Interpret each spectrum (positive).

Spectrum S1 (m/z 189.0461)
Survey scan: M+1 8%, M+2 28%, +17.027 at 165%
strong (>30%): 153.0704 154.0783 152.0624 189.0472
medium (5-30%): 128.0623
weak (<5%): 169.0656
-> Composition C12H10Cl+; not identified further. Estimated probability 0.99. Retention time: 215 s. CE 53.
Structure candidates, most likely first: 1-(8-chloronaphthalen-1-yl)ethanol, CC(O)c1cccc2cccc(Cl)c12 as [M+H-H2O]+: 14%; Clc1ccc(-c2ccccc2)cc1 as [M+H]+: 5%; not listed: 81%
Annotated peaks: m/z 189.0472 precursor; m/z 154.0783 C12H10+•; m/z 153.0704 C12H9+ (HCl lost)

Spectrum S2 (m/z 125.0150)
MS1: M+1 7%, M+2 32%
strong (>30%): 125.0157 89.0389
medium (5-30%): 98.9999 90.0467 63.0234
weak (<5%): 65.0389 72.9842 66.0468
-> Composition C7H6Cl+; not identified further. Estimated probability 0.99. Retention time: 218 s. CE 53.
Annotated peaks: m/z 125.0157 precursor; m/z 98.9999 C5H4Cl+ (C2H2 lost); m/z 90.0467 C7H6+•; m/z 89.0389 C7H5+ (HCl lost); m/z 72.9842 C3H2Cl+ (C4H4 lost); m/z 65.0389 C5H5+ (C2HCl lost); m/z 63.0234 C5H3+ (C2H3Cl lost)

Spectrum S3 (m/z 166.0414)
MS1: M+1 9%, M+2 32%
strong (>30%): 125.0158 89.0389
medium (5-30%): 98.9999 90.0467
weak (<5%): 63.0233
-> Composition C9H9ClN+; not identified further. Likely class: Benzene and substituted derivatives. Estimated probability 0.99. Retention time: 218 s. CE 53.
Annotated peaks: m/z 125.0158 C7H6Cl+ (C2H3N lost); m/z 98.9999 C5H4Cl+ (C4H5N lost); m/z 90.0467 C7H6+•; m/z 89.0389 C7H5+ (C2H4ClN lost); m/z 63.0233 C5H3+

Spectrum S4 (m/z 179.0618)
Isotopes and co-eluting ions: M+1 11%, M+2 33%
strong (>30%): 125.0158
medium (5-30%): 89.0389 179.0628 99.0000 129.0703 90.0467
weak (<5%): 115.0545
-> Composition C11H12Cl+; not identified further. Likely class: Benzene and substituted derivatives. Estimated probability 0.99. Retention time: 218 s. CE 53.
Annotated peaks: m/z 179.0628 precursor; m/z 129.0703 C10H9+ (CH3Cl lost); m/z 125.0158 C7H6Cl+ (C4H6 lost); m/z 115.0545 C9H7+ (C2H5Cl lost); m/z 99.0000 C5H4Cl+ (C6H8 lost); m/z 89.0389 C7H5+ (C4H7Cl lost)

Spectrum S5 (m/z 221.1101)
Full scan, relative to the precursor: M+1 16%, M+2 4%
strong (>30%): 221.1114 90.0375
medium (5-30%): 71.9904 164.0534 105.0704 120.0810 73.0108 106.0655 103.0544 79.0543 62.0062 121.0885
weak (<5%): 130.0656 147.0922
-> C12H16N2S, seen as [M+H]+. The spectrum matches Xylazine, Cc1cccc(C)c1NC1=NCCCS1 (MSI level 2). Compound class: Benzenoids > Benzene and substituted derivatives. Retention time: 219 s. CE 53.
Annotated peaks: m/z 221.1114 precursor; m/z 164.0534 C9H10NS+ (C3H7N lost); m/z 147.0922 C9H11N2+ (C3H6S lost); m/z 130.0656 C9H8N+ (C3H9NS lost); m/z 121.0885 C8H11N+•; m/z 120.0810 C8H10N+ (piece *Nc1c(C)cccc1C); m/z 106.0655 C7H8N+; m/z 105.0704 C8H9+ (piece *c1c(C)cccc1C); m/z 103.0544 C8H7+; m/z 90.0375 C3H8NS+; m/z 73.0108 C3H5S+; m/z 71.9904 C2H2NS+; m/z 62.0062 CH4NS+

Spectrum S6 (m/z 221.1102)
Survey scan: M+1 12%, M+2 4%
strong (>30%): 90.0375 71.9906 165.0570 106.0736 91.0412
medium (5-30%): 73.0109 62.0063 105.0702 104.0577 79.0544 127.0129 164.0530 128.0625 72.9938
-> Xylazine, Cc1cccc(C)c1NC1=NCCCS1; C12H16N2S, [M+H]+. No standard was run. Likely class: Benzene and substituted derivatives. Estimated probability 0.93. Retention time: 222 s. CE 53.
Structure candidates for C12H16N2S [M+H]+, most likely first: Xylazine, Cc1cccc(C)c1NC1=NCCCS1: 93%; not listed: 7%
Annotated peaks: m/z 164.0530 C9H10NS+ (C3H7N lost); m/z 128.0625 C10H8+•; m/z 105.0702 C8H9+ (piece *c1c(C)cccc1C); m/z 90.0375 C3H8NS+; m/z 79.0544 C6H7+; m/z 73.0109 C3H5S+; m/z 71.9906 C2H2NS+; m/z 62.0063 CH4NS+

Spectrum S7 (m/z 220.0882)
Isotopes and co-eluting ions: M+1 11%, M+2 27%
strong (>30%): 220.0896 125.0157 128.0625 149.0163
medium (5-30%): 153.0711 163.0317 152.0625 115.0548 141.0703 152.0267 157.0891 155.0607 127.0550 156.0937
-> Composition C13H15ClN+; not identified further. Likely class: Benzene and substituted derivatives. Estimated probability 0.98. Retention time: 222 s. CE 53.
Annotated peaks: m/z 220.0896 precursor; m/z 163.0317 C10H8Cl+ (C3H7N lost); m/z 157.0891 C11H11N+•; m/z 156.0937 C12H12+•; m/z 152.0267 C8H7ClN+ (C5H8 lost); m/z 149.0163 C9H6Cl+ (C4H9N lost); m/z 141.0703 C11H9+ (C2H6ClN lost); m/z 128.0625 C10H8+•; m/z 127.0550 C10H7+ (C3H8ClN lost); m/z 125.0157 C7H6Cl+ (C6H9N lost); m/z 115.0548 C9H7+

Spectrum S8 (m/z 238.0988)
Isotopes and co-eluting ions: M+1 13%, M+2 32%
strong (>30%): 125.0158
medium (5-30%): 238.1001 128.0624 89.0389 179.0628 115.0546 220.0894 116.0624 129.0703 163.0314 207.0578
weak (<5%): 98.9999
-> [M+H]+, C13H16ClNO, C1CCC(NC)(c2ccccc2Cl)C(=O)C1, Ketamine [level 2]. Class: Benzenoids / Benzene and substituted derivatives. Retention time: 228 s. CE 53.
Annotated peaks: m/z 238.1001 precursor; m/z 163.0314 C10H8Cl+ (C3H9NO lost); m/z 129.0703 C10H9+; m/z 128.0624 C10H8+•; m/z 125.0158 C7H6Cl+ chlorobenzyl; m/z 115.0546 C9H7+; m/z 98.9999 C5H4Cl+; m/z 89.0389 C7H5+

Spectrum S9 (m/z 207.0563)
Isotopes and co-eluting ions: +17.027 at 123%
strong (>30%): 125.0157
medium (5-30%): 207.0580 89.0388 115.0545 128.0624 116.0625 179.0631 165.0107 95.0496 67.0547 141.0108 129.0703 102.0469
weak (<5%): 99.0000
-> Composition C12H12ClO+; not identified further. Estimated probability 0.99. Retention time: 236 s. CE 53.
Structure candidates for C12H13ClO2 [M+H-H2O]+, most likely first: 2-(2-chlorophenyl)-2-hydroxycyclohexan-1-one, O=C1CCCCC1(O)c1ccccc1Cl: 15%; not listed: 85%
Annotated peaks: m/z 207.0580 precursor; m/z 179.0631 C11H12Cl+ (CO lost); m/z 165.0107 C9H6ClO+ (C3H6 lost); m/z 141.0108 C7H6ClO+ (C5H6 lost); m/z 129.0703 C10H9+ (C2H3ClO lost); m/z 128.0624 C10H8+•; m/z 125.0157 C7H6Cl+ (C5H6O lost); m/z 116.0625 C9H8+•; m/z 115.0545 C9H7+ (C3H5ClO lost); m/z 99.0000 C5H4Cl+; m/z 95.0496 C6H7O+; m/z 89.0388 C7H5+; m/z 67.0547 C5H7+

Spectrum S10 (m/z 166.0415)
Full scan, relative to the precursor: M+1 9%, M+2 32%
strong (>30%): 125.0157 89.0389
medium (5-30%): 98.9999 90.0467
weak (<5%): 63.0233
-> Composition C9H9ClN+; not identified further. Likely class: Benzene and substituted derivatives. Estimated probability 0.99. Retention time: 241 s. CE 53.
Annotated peaks: m/z 125.0157 C7H6Cl+ (C2H3N lost); m/z 98.9999 C5H4Cl+ (C4H5N lost); m/z 90.0467 C7H6+•; m/z 89.0389 C7H5+ (C2H4ClN lost); m/z 63.0233 C5H3+

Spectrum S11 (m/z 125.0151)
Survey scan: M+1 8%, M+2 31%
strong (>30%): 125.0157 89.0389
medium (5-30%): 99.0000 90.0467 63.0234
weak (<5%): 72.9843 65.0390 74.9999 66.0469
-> Composition C7H6Cl+; not identified further. Estimated probability 0.99. Retention time: 242 s. CE 53.
Annotated peaks: m/z 125.0157 precursor; m/z 99.0000 C5H4Cl+ (C2H2 lost); m/z 90.0467 C7H6+•; m/z 89.0389 C7H5+ (HCl lost); m/z 74.9999 C3H4Cl+ (C4H2 lost); m/z 72.9843 C3H2Cl+ (C4H4 lost); m/z 65.0390 C5H5+ (C2HCl lost); m/z 63.0234 C5H3+ (C2H3Cl lost)

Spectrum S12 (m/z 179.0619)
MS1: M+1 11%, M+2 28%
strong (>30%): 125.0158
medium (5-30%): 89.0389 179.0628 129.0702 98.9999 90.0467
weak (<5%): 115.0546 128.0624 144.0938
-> Composition C11H12Cl+; not identified further. Likely class: Benzene and substituted derivatives. Estimated probability 0.99. Retention time: 242 s. CE 53.
Annotated peaks: m/z 179.0628 precursor; m/z 129.0702 C10H9+ (CH3Cl lost); m/z 125.0158 C7H6Cl+ (C4H6 lost); m/z 115.0546 C9H7+ (C2H5Cl lost); m/z 98.9999 C5H4Cl+ (C6H8 lost); m/z 89.0389 C7H5+ (C4H7Cl lost)

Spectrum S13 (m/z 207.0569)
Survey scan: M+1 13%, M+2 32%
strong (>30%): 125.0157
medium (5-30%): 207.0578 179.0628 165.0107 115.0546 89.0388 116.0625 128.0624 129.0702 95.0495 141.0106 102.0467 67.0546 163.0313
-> Composition C12H12ClO+; not identified further. Estimated probability 0.99. Retention time: 245 s. CE 53.
Annotated peaks: m/z 207.0578 precursor; m/z 179.0628 C11H12Cl+ (CO lost); m/z 165.0107 C9H6ClO+ (C3H6 lost); m/z 163.0313 C10H8Cl+ (C2H4O lost); m/z 141.0106 C7H6ClO+ (C5H6 lost); m/z 129.0702 C10H9+ (C2H3ClO lost); m/z 125.0157 C7H6Cl+ (C5H6O lost); m/z 116.0625 C9H8+•; m/z 115.0546 C9H7+ (C3H5ClO lost); m/z 95.0495 C6H7O+; m/z 89.0388 C7H5+; m/z 67.0546 C5H7+

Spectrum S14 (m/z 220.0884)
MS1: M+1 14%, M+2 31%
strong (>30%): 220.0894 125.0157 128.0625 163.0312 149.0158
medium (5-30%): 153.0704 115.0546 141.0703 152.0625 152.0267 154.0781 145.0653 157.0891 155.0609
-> Composition C13H15ClN+; not identified further. Likely class: Benzene and substituted derivatives. Estimated probability 0.98. Retention time: 245 s. CE 53.
Annotated peaks: m/z 220.0894 precursor; m/z 163.0312 C10H8Cl+ (C3H7N lost); m/z 157.0891 C11H11N+•; m/z 154.0781 C12H10+•; m/z 152.0267 C8H7ClN+ (C5H8 lost); m/z 149.0158 C9H6Cl+ (C4H9N lost); m/z 141.0703 C11H9+ (C2H6ClN lost); m/z 128.0625 C10H8+•; m/z 125.0157 C7H6Cl+ (C6H9N lost); m/z 115.0546 C9H7+

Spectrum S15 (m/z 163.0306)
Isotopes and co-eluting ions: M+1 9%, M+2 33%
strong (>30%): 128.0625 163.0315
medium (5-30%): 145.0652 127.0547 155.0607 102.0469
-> Composition C10H8Cl+; not identified further. May be an in-source fragment. Estimated probability 0.99. Retention time: 245 s. CE 53.
Annotated peaks: m/z 163.0315 precursor; m/z 128.0625 C10H8+•; m/z 127.0547 C10H7+ (HCl lost)

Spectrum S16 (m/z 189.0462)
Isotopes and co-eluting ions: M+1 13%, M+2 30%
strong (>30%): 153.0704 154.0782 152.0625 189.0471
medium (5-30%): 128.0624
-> Composition C12H10Cl+; not identified further. Estimated probability 0.99. Retention time: 248 s. CE 53.
Structure candidates, most likely first: 1-(8-chloronaphthalen-1-yl)ethanol, CC(O)c1cccc2cccc(Cl)c12 as [M+H-H2O]+: 14%; Clc1ccc(-c2ccccc2)cc1 as [M+H]+: 5%; not listed: 81%
Annotated peaks: m/z 189.0471 precursor; m/z 154.0782 C12H10+•; m/z 153.0704 C12H9+ (HCl lost)

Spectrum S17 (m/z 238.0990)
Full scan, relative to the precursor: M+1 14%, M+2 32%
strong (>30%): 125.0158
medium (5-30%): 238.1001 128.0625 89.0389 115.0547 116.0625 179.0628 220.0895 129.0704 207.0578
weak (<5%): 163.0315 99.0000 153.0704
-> C13H16ClNO, seen as [M+H]+. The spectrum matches Ketamine, CNC1(c2ccccc2Cl)CCCCC1=O (MSI level 2). Compound class: Benzenoids / Benzene and substituted derivatives. Retention time: 251 s. CE 53.
Annotated peaks: m/z 238.1001 precursor; m/z 163.0315 C10H8Cl+ (C3H9NO lost); m/z 129.0704 C10H9+; m/z 128.0625 C10H8+•; m/z 125.0158 C7H6Cl+ chlorobenzyl; m/z 115.0547 C9H7+; m/z 99.0000 C5H4Cl+; m/z 89.0389 C7H5+

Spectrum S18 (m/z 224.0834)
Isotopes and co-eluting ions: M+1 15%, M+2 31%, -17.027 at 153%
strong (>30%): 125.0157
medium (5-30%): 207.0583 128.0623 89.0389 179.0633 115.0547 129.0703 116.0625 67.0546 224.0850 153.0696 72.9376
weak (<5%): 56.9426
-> Composition C12H15ClNO+; not identified further. Likely class: Benzene and substituted derivatives. Estimated probability 1.00. Retention time: 258 s. CE 53.
Annotated peaks: m/z 224.0850 precursor; m/z 207.0583 C12H12ClO+ (NH3 lost); m/z 179.0633 C11H12Cl+ (CH3NO lost); m/z 129.0703 C10H9+ (C2H6ClNO lost); m/z 125.0157 C7H6Cl+ (C5H9NO lost); m/z 115.0547 C9H7+; m/z 89.0389 C7H5+; m/z 67.0546 C5H7+

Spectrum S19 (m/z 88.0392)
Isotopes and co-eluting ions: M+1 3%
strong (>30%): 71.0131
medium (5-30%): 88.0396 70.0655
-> Composition C3H6NO2+; not identified further. Estimated probability 1.00. Retention time: 258 s. CE 53.
Annotated peaks: m/z 88.0396 precursor; m/z 71.0131 C3H3O2+ (NH3 lost)

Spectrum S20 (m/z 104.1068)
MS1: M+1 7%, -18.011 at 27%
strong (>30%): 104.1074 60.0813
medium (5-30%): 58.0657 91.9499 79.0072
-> Composition C5H14NO+; not identified further. Likely class: Organonitrogen compounds. Estimated probability 1.00. Retention time: 258 s. CE 53.
Annotated peaks: m/z 104.1074 precursor; m/z 60.0813 C3H10N+ (C2H4O lost); m/z 58.0657 C3H8N+ (C2H6O lost)

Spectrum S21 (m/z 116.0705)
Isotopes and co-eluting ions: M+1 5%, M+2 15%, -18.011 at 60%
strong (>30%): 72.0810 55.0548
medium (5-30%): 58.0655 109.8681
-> Composition C5H10NO2+; not identified further. Estimated probability 1.00. Retention time: 261 s. CE 53.
Annotated peaks: m/z 72.0810 C4H10N+ (CO2 lost); m/z 58.0655 C3H8N+ (C2H2O2 lost); m/z 55.0548 C4H7+ (CH3NO2 lost)

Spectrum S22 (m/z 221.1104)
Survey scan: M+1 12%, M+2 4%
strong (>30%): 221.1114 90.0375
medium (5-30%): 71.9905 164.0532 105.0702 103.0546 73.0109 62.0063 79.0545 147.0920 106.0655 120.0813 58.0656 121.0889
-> C12H16N2S, seen as [M+H]+. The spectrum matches Xylazine, Cc1cccc(C)c1NC1=NCCCS1 (MSI level 2). Belongs to Benzenoids > Benzene and substituted derivatives. Retention time: 264 s. CE 53.
Annotated peaks: m/z 221.1114 precursor; m/z 164.0532 C9H10NS+ (C3H7N lost); m/z 147.0920 C9H11N2+ (C3H6S lost); m/z 121.0889 C8H11N+•; m/z 120.0813 C8H10N+ (piece *Nc1c(C)cccc1C); m/z 106.0655 C7H8N+; m/z 105.0702 C8H9+ (piece *c1c(C)cccc1C); m/z 103.0546 C8H7+; m/z 90.0375 C3H8NS+; m/z 73.0109 C3H5S+; m/z 71.9905 C2H2NS+; m/z 62.0063 CH4NS+; m/z 58.0656 C3H8N+

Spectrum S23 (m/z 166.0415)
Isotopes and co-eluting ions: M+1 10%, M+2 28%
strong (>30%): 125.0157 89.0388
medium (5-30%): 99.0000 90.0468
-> Composition C9H9ClN+; not identified further. Likely class: Benzene and substituted derivatives. Estimated probability 0.99. Retention time: 265 s. CE 53.
Annotated peaks: m/z 125.0157 C7H6Cl+ (C2H3N lost); m/z 99.0000 C5H4Cl+ (C4H5N lost); m/z 90.0468 C7H6+•; m/z 89.0388 C7H5+ (C2H4ClN lost)

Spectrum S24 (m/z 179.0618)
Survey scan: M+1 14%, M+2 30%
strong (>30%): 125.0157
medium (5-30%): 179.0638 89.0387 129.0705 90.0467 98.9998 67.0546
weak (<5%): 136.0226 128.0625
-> Composition C11H12Cl+; not identified further. Likely class: Benzene and substituted derivatives. Estimated probability 0.99. Retention time: 265 s. CE 53.
Annotated peaks: m/z 179.0638 precursor; m/z 129.0705 C10H9+ (CH3Cl lost); m/z 125.0157 C7H6Cl+ (C4H6 lost); m/z 98.9998 C5H4Cl+ (C6H8 lost); m/z 89.0387 C7H5+ (C4H7Cl lost); m/z 67.0546 C5H7+

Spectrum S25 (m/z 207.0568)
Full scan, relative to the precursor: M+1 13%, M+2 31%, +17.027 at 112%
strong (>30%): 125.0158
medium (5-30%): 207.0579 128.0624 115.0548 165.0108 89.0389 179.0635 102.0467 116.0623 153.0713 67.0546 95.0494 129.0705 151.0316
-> Composition C12H12ClO+; not identified further. Estimated probability 0.99. Retention time: 267 s. CE 53.
Structure candidates for C12H13ClO2 [M+H-H2O]+, most likely first: 2-(2-chlorophenyl)-2-hydroxycyclohexan-1-one, O=C1CCCCC1(O)c1ccccc1Cl: 15%; not listed: 85%
Annotated peaks: m/z 207.0579 precursor; m/z 179.0635 C11H12Cl+ (CO lost); m/z 165.0108 C9H6ClO+ (C3H6 lost); m/z 153.0713 C12H9+ (H3ClO lost); m/z 151.0316 C9H8Cl+ (C3H4O lost); m/z 129.0705 C10H9+ (C2H3ClO lost); m/z 128.0624 C10H8+•; m/z 125.0158 C7H6Cl+ (C5H6O lost); m/z 115.0548 C9H7+ (C3H5ClO lost); m/z 95.0494 C6H7O+; m/z 89.0389 C7H5+; m/z 67.0546 C5H7+

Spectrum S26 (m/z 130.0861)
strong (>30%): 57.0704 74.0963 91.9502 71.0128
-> Composition C6H12NO2+; not identified further. Estimated probability 0.98. Retention time: 268 s. CE 53.
Annotated peaks: m/z 74.0963 C4H12N+ (C2O2 lost); m/z 71.0128 C3H3O2+ (C3H9N lost); m/z 57.0704 C4H9+ (C2H3NO2 lost)

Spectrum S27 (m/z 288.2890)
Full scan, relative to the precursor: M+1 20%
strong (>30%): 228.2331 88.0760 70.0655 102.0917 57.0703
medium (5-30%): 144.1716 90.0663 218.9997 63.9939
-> Composition C17H38NO2+; not identified further. Estimated probability 1.00. Retention time: 271 s. CE 53.
Annotated peaks: m/z 228.2331 C14H30NO+ (C3H8O lost); m/z 57.0703 C4H9+

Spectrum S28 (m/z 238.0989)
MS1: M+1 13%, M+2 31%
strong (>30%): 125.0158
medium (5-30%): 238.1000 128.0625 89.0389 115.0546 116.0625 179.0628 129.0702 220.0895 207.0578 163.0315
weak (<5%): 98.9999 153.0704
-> [M+H]+, C13H16ClNO, CNC1(c2ccccc2Cl)CCCCC1=O, Ketamine [level 2]. Belongs to Benzene and substituted derivatives. Retention time: 274 s. CE 53.
Annotated peaks: m/z 238.1000 precursor; m/z 163.0315 C10H8Cl+ (C3H9NO lost); m/z 129.0702 C10H9+; m/z 128.0625 C10H8+•; m/z 125.0158 C7H6Cl+ chlorobenzyl; m/z 115.0546 C9H7+; m/z 98.9999 C5H4Cl+; m/z 89.0389 C7H5+

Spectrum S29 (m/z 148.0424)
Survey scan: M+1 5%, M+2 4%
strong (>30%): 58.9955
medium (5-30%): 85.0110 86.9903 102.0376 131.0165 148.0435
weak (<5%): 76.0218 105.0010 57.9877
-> Composition C5H10NO2S+; not identified further. Likely class: Carboxylic acids and derivatives. Estimated probability 1.00. Retention time: 274 s. CE 53.
Annotated peaks: m/z 148.0435 precursor; m/z 131.0165 C5H7O2S+ (NH3 lost); m/z 105.0010 C3H5O2S+ (C2H5N lost); m/z 102.0376 C4H8NS+ (CH2O2 lost); m/z 86.9903 C3H3OS+ (C2H7NO lost); m/z 85.0110 C4H5S+ (CH5NO2 lost); m/z 76.0218 C2H6NS+ (C3H4O2 lost); m/z 58.9955 C2H3S+ (C3H7NO2 lost)

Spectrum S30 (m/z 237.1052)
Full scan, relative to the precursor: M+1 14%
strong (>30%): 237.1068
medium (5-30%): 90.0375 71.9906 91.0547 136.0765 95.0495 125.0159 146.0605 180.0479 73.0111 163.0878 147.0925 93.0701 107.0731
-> Likely formula C12H16N2OS ([M+H]+, ion C12H17N2OS+). Estimated probability 0.98. Retention time: 275 s. CE 53.
Structure candidates for C12H16N2OS [M+H]+, most likely first: 4-(5,6-dihydro-4H-1,3-thiazin-2-ylamino)-3,5-dimethylphenol, Cc1cc(O)cc(C)c1NC1=NCCCS1: 43%; 3-(5,6-dihydro-4H-1,3-thiazin-2-ylamino)-2,4-dimethylphenol, Cc1ccc(O)c(C)c1NC1=NCCCS1: 31%; not listed: 26%
Annotated peaks: m/z 237.1068 precursor; m/z 180.0479 C9H10NOS+ (C3H7N lost); m/z 163.0878 C9H11N2O+ (C3H6S lost); m/z 147.0925 C9H11N2+ (C3H6OS lost); m/z 146.0605 C9H8NO+ (C3H9NS lost); m/z 136.0765 C8H10NO+; m/z 107.0731 C7H9N+•; m/z 95.0495 C6H7O+; m/z 93.0701 C7H9+; m/z 91.0547 C7H7+; m/z 90.0375 C3H8NS+; m/z 73.0111 C3H5S+; m/z 71.9906 C2H2NS+

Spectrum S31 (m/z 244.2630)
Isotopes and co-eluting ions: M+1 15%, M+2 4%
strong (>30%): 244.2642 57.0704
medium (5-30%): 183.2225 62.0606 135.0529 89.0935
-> Composition C15H34NO+; not identified further. Estimated probability 1.00. Retention time: 277 s. CE 53.
Structure candidates for C15H33NO [M+H]+, most likely first: laurixamine, CCCCCCCCCCCCOCCCN: 33%; 2-(11-methyldodecoxy)ethanamine, CC(C)CCCCCCCCCCOCCN: 5%; 2-(11-methyldodecylamino)ethanol, CC(C)CCCCCCCCCCNCCO: 3%; not listed: 59%
Annotated peaks: m/z 244.2642 precursor; m/z 62.0606 C2H8NO+; m/z 57.0704 C4H9+

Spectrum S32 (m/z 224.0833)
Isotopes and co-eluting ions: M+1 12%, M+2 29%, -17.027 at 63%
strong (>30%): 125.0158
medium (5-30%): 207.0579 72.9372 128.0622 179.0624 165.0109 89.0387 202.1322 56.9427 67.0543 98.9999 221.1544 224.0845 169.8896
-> Composition C12H15ClNO+; not identified further. Likely class: Benzene and substituted derivatives. Estimated probability 1.00. Retention time: 281 s. CE 53.
Annotated peaks: m/z 224.0845 precursor; m/z 207.0579 C12H12ClO+ (NH3 lost); m/z 179.0624 C11H12Cl+ (CH3NO lost); m/z 165.0109 C9H6ClO+ (C3H9N lost); m/z 125.0158 C7H6Cl+ (C5H9NO lost); m/z 98.9999 C5H4Cl+; m/z 89.0387 C7H5+; m/z 67.0543 C5H7+

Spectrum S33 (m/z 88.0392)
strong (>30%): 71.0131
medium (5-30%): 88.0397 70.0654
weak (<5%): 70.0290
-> Composition C3H6NO2+; not identified further. Estimated probability 1.00. Retention time: 281 s. CE 53.
Annotated peaks: m/z 88.0397 precursor; m/z 71.0131 C3H3O2+ (NH3 lost); m/z 70.0290 C3H4NO+ (H2O lost)

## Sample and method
Species: Rattus norvegicus
Acquired on: Thermo Q Exactive Orbitrap
Study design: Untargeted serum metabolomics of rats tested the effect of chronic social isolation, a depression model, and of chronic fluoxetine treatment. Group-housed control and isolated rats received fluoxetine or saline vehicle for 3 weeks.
Sample: health: control (group housed); treatment: vehicle (saline); time: 3 weeks treatment; material: serum; chromatography: HILIC; SeQuant ZIC-HILIC (150 x 2.1mm,5um)
Dataset: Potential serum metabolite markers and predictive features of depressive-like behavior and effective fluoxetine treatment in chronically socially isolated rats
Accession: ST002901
